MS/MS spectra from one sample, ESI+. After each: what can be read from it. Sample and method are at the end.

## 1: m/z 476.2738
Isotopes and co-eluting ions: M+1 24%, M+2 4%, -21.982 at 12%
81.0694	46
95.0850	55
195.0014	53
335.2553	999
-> Composition C23H43NO7P+; not identified further. Likely class: Glycerophospholipids. tR 121 s. CE 27.
Annotated peaks: 81.0694: C6H9+; 95.0850: C7H11+; 335.2553: C21H35O3+

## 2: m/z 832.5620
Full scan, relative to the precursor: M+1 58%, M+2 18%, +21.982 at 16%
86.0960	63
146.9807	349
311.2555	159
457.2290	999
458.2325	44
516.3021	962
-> No annotation. tR 118 s. CE 27.

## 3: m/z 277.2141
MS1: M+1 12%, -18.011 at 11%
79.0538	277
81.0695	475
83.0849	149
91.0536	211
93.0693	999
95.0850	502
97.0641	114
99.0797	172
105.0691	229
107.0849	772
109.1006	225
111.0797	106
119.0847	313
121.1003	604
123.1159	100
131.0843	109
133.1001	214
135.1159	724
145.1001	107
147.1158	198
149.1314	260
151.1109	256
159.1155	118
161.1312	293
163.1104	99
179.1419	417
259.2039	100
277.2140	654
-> Composition C18H29O2+; not identified further. tR 119 s. CE 27.
Annotated peaks: 79.0538: C6H7+; 81.0695: C6H9+; 83.0849: C6H11+; 91.0536: C7H7+; 93.0693: C7H9+; 95.0850: C7H11+; 97.0641: C6H9O+; 99.0797: C6H11O+; 105.0691: C8H9+; 107.0849: C8H11+; 109.1006: C8H13+; 111.0797: C7H11O+; 119.0847: C9H11+; 121.1003: C9H13+; 123.1159: C9H15+; 131.0843: C10H11+; 133.1001: C10H13+; 135.1159: C10H15+; 145.1001: C11H13+; 147.1158: C11H15+; 149.1314: C11H17+; 151.1109: C10H15O+; 159.1155: C12H15+; 161.1312: C12H17+; 163.1104: C11H15O+; 179.1419: C12H19O+ (loss of C6H10O); 259.2039: C18H27O+ (loss of H2O); 277.2140: C18H29O2+ precursor

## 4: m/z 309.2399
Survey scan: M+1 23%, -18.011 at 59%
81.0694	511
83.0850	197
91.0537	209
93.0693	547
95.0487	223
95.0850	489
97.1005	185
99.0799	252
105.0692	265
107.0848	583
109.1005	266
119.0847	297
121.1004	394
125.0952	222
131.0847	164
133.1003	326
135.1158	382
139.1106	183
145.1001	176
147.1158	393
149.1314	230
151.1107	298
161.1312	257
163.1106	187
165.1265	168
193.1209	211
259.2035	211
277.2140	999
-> Composition C19H33O3+; not identified further. tR 124 s. CE 27.
Annotated peaks: 81.0694: C6H9+; 83.0850: C6H11+; 91.0537: C7H7+; 93.0693: C7H9+; 95.0487: C6H7O+; 95.0850: C7H11+; 97.1005: C7H13+; 99.0799: C6H11O+; 105.0692: C8H9+; 107.0848: C8H11+; 109.1005: C8H13+; 119.0847: C9H11+; 121.1004: C9H13+; 125.0952: C8H13O+; 131.0847: C10H11+; 133.1003: C10H13+; 135.1158: C10H15+; 139.1106: C9H15O+; 145.1001: C11H13+; 147.1158: C11H15+; 149.1314: C11H17+; 151.1107: C10H15O+; 161.1312: C12H17+; 163.1106: C11H15O+; 165.1265: C11H17O+; 193.1209: C12H17O2+; 259.2035: C18H27O+ (loss of CH6O2); 277.2140: C18H29O2+ (loss of CH4O)

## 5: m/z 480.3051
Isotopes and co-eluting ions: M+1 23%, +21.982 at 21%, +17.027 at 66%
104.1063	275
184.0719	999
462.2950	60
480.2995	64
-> Lipid LPC 15:1 (C23H46NO7P, [M+H]+), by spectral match. tR 125 s. CE 27.
Annotated peaks: 104.1063: C5H14NO+; 184.0719: C5H15NO4P+; 462.2950: C23H45NO6P+ (loss of H2O)

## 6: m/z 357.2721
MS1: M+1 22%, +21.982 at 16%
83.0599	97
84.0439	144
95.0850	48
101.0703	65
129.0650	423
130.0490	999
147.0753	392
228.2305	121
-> Neutral formula C19H36N2O4 ([M+H]+); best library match Gln-C14:0, SMILES CCCCCCCCCCCCCC(=O)NC(CCC(N)=O)C(=O)O. Chain isomers are possible. tR 121 s. CE 27.
Annotated peaks: 83.0599: C4H7N2+; 84.0439: C4H6NO+; 95.0850: C7H11+; 101.0703: C4H9N2O+; 129.0650: C5H9N2O2+; 130.0490: C5H8NO3+; 147.0753: C5H11N2O3+; 228.2305: C14H30NO+

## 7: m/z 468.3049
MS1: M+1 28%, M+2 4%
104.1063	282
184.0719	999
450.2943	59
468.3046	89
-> Composition C22H47NO7P+; not identified further. Likely class: Glycerophospholipids. tR 127 s. CE 27.
Annotated peaks: 104.1063: C5H14NO+; 184.0719: C5H15NO4P+; 450.2943: C22H45NO6P+ (loss of H2O); 468.3046: C22H47NO7P+ precursor

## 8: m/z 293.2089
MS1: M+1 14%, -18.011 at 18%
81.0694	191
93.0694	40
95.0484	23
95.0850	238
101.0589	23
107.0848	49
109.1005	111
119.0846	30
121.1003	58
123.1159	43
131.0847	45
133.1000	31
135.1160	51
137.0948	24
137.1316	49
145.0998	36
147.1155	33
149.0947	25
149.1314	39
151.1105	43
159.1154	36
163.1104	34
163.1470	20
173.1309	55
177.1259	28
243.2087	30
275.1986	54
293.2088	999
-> Composition C18H29O3+; not identified further. Likely class: Fatty Acyls. tR 120 s. CE 27.
Annotated peaks: 81.0694: C6H9+; 93.0694: C7H9+; 95.0484: C6H7O+; 95.0850: C7H11+; 101.0589: C5H9O2+; 107.0848: C8H11+; 109.1005: C8H13+; 119.0846: C9H11+; 121.1003: C9H13+; 123.1159: C9H15+; 131.0847: C10H11+; 133.1000: C10H13+; 135.1160: C10H15+; 137.0948: C9H13O+; 137.1316: C10H17+; 145.0998: C11H13+; 147.1155: C11H15+; 149.0947: C10H13O+; 149.1314: C11H17+; 151.1105: C10H15O+; 159.1154: C12H15+; 163.1104: C11H15O+; 163.1470: C12H19+; 173.1309: C13H17+; 177.1259: C12H17O+; 275.1986: C18H27O2+ (loss of H2O); 293.2088: C18H29O3+ precursor

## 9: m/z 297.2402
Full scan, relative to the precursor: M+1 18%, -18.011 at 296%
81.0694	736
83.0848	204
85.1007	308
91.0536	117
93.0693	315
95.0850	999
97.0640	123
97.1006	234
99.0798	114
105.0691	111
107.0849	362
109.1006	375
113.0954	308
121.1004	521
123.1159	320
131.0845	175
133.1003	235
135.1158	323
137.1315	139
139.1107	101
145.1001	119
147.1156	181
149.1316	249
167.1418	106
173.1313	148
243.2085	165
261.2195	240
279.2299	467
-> Composition C18H33O3+; not identified further. tR 122 s. CE 27.
Annotated peaks: 81.0694: C6H9+; 83.0848: C6H11+; 85.1007: C6H13+; 91.0536: C7H7+; 93.0693: C7H9+; 95.0850: C7H11+; 97.0640: C6H9O+; 97.1006: C7H13+; 99.0798: C6H11O+; 105.0691: C8H9+; 107.0849: C8H11+; 109.1006: C8H13+; 113.0954: C7H13O+; 121.1004: C9H13+; 123.1159: C9H15+; 131.0845: C10H11+; 133.1003: C10H13+; 135.1158: C10H15+; 137.1315: C10H17+; 139.1107: C9H15O+; 145.1001: C11H13+; 147.1156: C11H15+; 149.1316: C11H17+; 167.1418: C11H19O+; 243.2085: C18H27+ (loss of 3 H2O); 261.2195: C18H29O+ (loss of 2 H2O); 279.2299: C18H31O2+ (loss of H2O)

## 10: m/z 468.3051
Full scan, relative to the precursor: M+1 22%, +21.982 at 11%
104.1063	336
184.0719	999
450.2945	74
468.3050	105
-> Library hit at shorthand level: LPC 14:0 | C22H46NO7P | [M+H]+. tR 119 s. CE 27.
Annotated peaks: 104.1063: C5H14NO+; 184.0719: C5H15NO4P+; 450.2945: C22H45NO6P+ (loss of H2O); 468.3050: C22H47NO7P+ precursor

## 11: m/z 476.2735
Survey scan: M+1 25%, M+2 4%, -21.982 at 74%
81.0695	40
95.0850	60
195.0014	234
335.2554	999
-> Composition C23H43NO7P+; not identified further. Likely class: Glycerophospholipids. tR 129 s. CE 27.
Annotated peaks: 81.0695: C6H9+; 95.0850: C7H11+; 335.2554: C21H35O3+

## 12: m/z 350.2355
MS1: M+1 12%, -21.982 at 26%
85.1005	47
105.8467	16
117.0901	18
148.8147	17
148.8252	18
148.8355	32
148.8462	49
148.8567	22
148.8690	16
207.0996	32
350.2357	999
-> Not annotated. tR 128 s. CE 27.

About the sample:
Organism: Helicoverpa armigera
Mass spectrometer: Thermo Fusion Tribrid Orbitrap
Sample: time: late response (48 h); medium: artificial diet; treatment: artificial diet (control); material: whole larvae; method: positive mode; sample source: Late
Project: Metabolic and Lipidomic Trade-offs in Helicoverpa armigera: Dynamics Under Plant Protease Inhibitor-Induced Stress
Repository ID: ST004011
